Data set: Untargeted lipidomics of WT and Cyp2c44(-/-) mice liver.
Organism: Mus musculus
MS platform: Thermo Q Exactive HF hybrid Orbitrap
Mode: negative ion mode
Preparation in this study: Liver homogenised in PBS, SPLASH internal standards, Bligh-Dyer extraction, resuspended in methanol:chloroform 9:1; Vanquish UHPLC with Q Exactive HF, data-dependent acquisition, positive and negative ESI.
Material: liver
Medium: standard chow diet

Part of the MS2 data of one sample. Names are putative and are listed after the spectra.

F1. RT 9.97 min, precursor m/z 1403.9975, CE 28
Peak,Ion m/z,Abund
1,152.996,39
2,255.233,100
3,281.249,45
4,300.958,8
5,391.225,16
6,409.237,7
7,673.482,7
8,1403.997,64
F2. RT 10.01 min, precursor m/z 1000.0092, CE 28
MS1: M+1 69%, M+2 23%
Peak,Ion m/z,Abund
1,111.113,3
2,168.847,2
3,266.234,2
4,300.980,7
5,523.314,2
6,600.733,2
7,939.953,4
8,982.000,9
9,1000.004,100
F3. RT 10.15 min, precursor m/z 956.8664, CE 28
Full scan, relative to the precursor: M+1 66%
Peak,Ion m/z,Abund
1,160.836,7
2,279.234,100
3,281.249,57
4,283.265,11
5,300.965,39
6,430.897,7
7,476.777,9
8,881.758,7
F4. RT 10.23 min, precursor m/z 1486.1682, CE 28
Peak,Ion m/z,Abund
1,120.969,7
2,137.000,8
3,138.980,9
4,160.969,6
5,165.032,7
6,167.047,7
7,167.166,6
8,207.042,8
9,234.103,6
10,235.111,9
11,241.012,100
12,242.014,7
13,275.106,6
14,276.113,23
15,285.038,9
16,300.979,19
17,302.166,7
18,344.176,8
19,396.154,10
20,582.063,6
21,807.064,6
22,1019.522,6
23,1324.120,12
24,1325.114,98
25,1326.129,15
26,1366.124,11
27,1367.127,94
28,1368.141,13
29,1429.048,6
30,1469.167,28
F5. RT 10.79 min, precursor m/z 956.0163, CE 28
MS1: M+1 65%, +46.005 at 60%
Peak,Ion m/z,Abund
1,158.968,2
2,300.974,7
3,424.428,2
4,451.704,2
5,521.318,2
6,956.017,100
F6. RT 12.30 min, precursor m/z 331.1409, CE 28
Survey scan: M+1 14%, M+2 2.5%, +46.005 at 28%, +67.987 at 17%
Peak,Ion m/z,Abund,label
1,57.035,36,C3H5O-
2,59.014,59,C2H3O2-
3,73.029,30,C3H5O2-
4,87.009,100,C3H3O3-
5,97.066,20,C6H9O-
6,99.045,31,C5H7O2-
7,112.986,48,
8,113.061,24,C6H9O2-
9,139.077,27,C8H11O2-
10,142.123,22,
11,143.071,42,C7H11O3-
12,214.841,49,
13,214.861,26,
14,267.123,49,C14H19O5- (loss of CH2O2 + H2O)
15,285.134,44,
16,300.976,24,
17,303.200,22,
18,331.139,87,precursor
F7. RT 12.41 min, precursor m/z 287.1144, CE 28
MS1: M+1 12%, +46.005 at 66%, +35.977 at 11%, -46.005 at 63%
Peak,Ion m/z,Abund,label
1,57.035,9,C3H5O-
2,59.014,23,C2H3O2-
3,71.013,9,C3H3O2-
4,85.099,10,
5,87.009,44,C3H3O3-
6,97.066,9,C6H9O-
7,99.045,18,C5H7O2-
8,133.088,8,
9,139.077,10,C8H11O2-
10,188.929,9,
11,197.082,14,C10H13O4- (loss of C3H6O3)
12,287.113,100,precursor

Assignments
F1 (1403.9975): Unassigned.
F2 (1000.0092): No confident match or formula.
F3 (956.8664): Unassigned.
F4 (1486.1682): Not annotated.
F5 (956.0163): Not annotated.
F6 (331.1409): Composition C15H23O8-; not identified further. Confidence 0.97.
F7 (287.1144): Ion formula probably C13H19O7-. Confidence 0.64.
